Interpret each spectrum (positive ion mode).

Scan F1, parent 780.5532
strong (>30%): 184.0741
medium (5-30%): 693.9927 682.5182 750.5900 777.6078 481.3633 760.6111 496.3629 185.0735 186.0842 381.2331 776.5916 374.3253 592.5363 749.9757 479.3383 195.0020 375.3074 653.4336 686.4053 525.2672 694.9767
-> Fragments are those of a phosphatidylcholine. Mass fits PC 36:5, C44H78NO8P, as [M+H]+. Only the total of carbons and double bonds is known. Elutes at 7.7 min.
Peaks:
184.0741 C5H15NO4P+
374.3253 C21H44NO4+
481.3633 C25H54O6P+
682.5182 C39H73NO6P+ loss of C5H6O2

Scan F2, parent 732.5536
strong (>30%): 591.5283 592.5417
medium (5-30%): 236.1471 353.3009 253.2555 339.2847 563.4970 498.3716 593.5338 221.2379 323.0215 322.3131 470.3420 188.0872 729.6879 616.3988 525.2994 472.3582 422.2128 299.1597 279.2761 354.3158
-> Lipid PE 35:1 (C40H78NO8P, [M+H]+); chains and positions are not fixed. Elutes at 7.5 min.
Peaks:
354.3158 C25H40N+
498.3716 C28H53NO4P+
592.5417 C34H75NO4P+ loss of C6H4O4

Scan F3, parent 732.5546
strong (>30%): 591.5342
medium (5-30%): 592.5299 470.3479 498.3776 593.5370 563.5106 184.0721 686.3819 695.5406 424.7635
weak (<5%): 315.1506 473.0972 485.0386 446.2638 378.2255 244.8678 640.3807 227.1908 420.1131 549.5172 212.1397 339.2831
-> Ion formula C40H79NO8P+; adduct and structure open. Likely class: Glycerophospholipids. Elutes at 7.5 min.
Peaks:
378.2255 C21H32NO5+
591.5342 C38H71O4+ loss of C2H8NO4P
592.5299 C37H70NO4+ loss of C3H9O4P

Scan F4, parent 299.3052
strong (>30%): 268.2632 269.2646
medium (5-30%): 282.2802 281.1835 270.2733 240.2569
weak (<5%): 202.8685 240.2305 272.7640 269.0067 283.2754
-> Ion C18H39N2O+, likely [M+H]+ of C18H38N2O; structure open. Elutes at 6.0 min.
Candidates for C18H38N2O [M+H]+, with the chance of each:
N-[3-(methylamino)propyl]tetradecanamide, CCCCCCCCCCCCCC(=O)NCCCNC (50%)
something else (50%)
Peaks:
268.2632 C17H34NO+ loss of CH5N
282.2802 C18H36NO+ loss of NH3

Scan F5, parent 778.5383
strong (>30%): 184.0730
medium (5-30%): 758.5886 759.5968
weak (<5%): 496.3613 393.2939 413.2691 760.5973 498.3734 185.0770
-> [M+H]+ of PC 36:6, C44H76NO8P (rule-based lipid annotation). Elutes at 9.3 min.
Peaks:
184.0730 C5H15NO4P+

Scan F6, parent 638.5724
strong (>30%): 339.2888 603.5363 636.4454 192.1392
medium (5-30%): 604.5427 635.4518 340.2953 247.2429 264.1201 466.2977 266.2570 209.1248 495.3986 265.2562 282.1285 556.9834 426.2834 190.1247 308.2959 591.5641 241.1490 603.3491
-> Fragments are those of a diacylglycerol. Mass fits DG 18:1_18:1, C39H72O5, as [M+NH4]+. Elutes at 9.8 min.
Peaks:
247.2429 C18H31+
308.2959 C20H38NO+
339.2888 C21H39O3+
603.5363 C39H71O4+ loss of H2O + NH3

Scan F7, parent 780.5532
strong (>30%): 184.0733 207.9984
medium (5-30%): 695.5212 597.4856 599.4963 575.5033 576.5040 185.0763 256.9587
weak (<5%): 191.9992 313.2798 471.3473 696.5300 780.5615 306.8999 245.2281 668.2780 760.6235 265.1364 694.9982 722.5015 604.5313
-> [M+H]+ of PC 36:5, C44H78NO8P (rule-based lipid annotation). Elutes at 12.2 min.
Peaks:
184.0733 C5H15NO4P+
471.3473 C30H47O4+
575.5033 C37H67O4+
696.5300 C40H75NO6P+ loss of C4H4O2
780.5615 C44H79NO8P+ precursor

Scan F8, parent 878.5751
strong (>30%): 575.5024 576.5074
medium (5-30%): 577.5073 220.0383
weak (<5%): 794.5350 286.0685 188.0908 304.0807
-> Ion C45H85NO13P+, likely [M+H]+ of C45H84NO13P; structure open. Likely class: Glycerophospholipids. Elutes at 10.1 min.
Candidates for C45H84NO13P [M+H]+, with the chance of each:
CCCCCC=CCC=CCCCCCCCC(=O)OC(COC(=O)CCCCCCCCCCCCCCC)COP(=O)(O)OCCNCC1(O)OCC(O)C(O)C1O (59%)
something else (41%)
Peaks:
575.5024 C37H67O4+
577.5073 C36H67NO4+•

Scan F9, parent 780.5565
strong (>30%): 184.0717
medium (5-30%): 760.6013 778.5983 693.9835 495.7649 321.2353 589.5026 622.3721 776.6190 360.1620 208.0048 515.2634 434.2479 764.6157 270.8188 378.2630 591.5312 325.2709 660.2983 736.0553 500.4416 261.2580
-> [M+H]+ of PC 36:5, C44H78NO8P (rule-based lipid annotation). Elutes at 7.6 min.
Peaks:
261.2580 C19H33+
378.2630 C22H36NO4+
515.2634 C25H42NO8P+•

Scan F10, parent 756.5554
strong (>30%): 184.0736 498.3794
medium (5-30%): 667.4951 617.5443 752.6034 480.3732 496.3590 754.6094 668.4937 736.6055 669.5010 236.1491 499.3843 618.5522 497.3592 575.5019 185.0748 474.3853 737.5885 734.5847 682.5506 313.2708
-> Lipid: PC 34:3 (C42H78NO8P, [M+H]+). Only the total of carbons and double bonds is known. Elutes at 8.9 min.
Peaks:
184.0736 C5H15NO4P+
236.1491 C10H22NO5+
480.3732 C29H53O3P+•
497.3592 C25H54O7P+
575.5019 C37H67O4+ loss of C5H12NO4P
667.4951 C38H70NO6P+•
668.4937 C42H69O4P+•
682.5506 C40H77NO5P+ loss of C2H2O3

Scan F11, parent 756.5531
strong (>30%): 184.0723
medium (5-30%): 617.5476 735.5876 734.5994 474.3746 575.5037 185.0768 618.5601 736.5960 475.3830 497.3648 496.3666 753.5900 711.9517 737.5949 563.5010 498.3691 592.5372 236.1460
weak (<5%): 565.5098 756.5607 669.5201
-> [M+H]+ of PC 34:3, C42H78NO8P (rule-based lipid annotation). Elutes at 8.0 min.
Peaks:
184.0723 C5H15NO4P+
498.3691 C28H53NO4P+
563.5010 C36H67O4+ loss of C6H12NO4P
575.5037 C37H67O4+ loss of C5H12NO4P
617.5476 C40H73O4+ loss of C2H6NO4P
669.5201 C39H74O6P+ loss of C3H5NO2
756.5607 C42H79NO8P+ precursor

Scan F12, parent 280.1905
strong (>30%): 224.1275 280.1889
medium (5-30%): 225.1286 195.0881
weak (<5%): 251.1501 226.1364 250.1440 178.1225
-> Ion C16H26NO3+, likely [M+H]+ of C16H25NO3; structure open. Elutes at 6.5 min.
Peaks:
224.1275 C12H18NO3+ loss of C4H8
280.1889 C16H26NO3+ precursor

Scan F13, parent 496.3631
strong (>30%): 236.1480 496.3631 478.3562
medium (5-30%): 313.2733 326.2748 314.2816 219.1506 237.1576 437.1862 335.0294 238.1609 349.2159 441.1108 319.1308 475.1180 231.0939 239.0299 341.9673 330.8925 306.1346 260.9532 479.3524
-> Ion formula C28H50NO6+; adduct and structure open. Elutes at 6.4 min.
Peaks:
236.1480 C10H22NO5+
313.2733 C19H37O3+ loss of C9H13NO3
496.3631 C28H50NO6+ precursor

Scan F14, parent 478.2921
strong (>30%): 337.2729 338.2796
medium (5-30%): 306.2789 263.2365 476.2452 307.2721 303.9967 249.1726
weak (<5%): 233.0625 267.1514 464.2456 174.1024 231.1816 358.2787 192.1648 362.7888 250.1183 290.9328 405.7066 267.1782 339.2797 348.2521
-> lysophosphatidylethanolamine; LPE 18:2; C23H44NO7P; [M+H]+. Elutes at 6.3 min.
Peaks:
263.2365 C18H31O+
306.2789 C20H36NO+ loss of C3H9O6P
337.2729 C21H37O3+ loss of C2H8NO4P

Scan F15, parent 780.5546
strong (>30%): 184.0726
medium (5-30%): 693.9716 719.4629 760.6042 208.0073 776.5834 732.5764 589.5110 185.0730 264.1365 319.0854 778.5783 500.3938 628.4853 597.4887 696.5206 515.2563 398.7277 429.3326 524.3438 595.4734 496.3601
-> PC 36:5, C44H78NO8P, [M+H]+; phosphatidylcholine by its class-specific fragments. Elutes at 8.1 min.
Peaks:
184.0726 C5H15NO4P+
264.1365 C11H23NO4P+
595.4734 C39H63O4+ loss of C5H16NO4P
597.4887 C39H65O4+ loss of C5H14NO4P
628.4853 C39H67NO3P+ loss of C5H12O5

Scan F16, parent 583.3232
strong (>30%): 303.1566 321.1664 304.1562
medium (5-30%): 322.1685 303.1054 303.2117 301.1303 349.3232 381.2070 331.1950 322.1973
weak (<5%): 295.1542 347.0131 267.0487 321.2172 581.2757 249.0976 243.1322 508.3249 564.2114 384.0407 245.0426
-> Ion formula C32H48NaO8+; adduct and structure open. Elutes at 4.4 min.
Peaks:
267.0487 C12H11O7+
295.1542 C16H23O5+
303.1054 C11H20NaO8+
303.1566 C16H24NaO4+
303.2117 C23H27+
321.1664 C16H26NaO5+
321.2172 C21H30NaO+
381.2070 C24H29O4+

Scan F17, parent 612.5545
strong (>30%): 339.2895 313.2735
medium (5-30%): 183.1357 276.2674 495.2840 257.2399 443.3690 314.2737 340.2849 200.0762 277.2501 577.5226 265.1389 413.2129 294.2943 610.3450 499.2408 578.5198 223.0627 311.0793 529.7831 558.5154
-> Fragments are those of a diacylglycerol. Mass fits DG 16:0_18:1, C37H70O5, as [M+NH4]+. Elutes at 10.0 min.
Peaks:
276.2674 C19H34N+
313.2735 C19H37O3+
339.2895 C21H39O3+
340.2849 C20H38NO3+

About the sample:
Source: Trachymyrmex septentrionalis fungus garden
Instrument: maXis
Study design: Fungus garden samples from the ant Trachymyrmex septentrionalis were collected at several sites and extracted for untargeted LC-MS/MS. The data serve as a test set for the Network Annotation Propagation tool, with no experimental comparison.
Method: C18 reversed phase, ESI, maXis Q-TOF
Extract: dichloromethane/methanol
Material: fungus garden
Study: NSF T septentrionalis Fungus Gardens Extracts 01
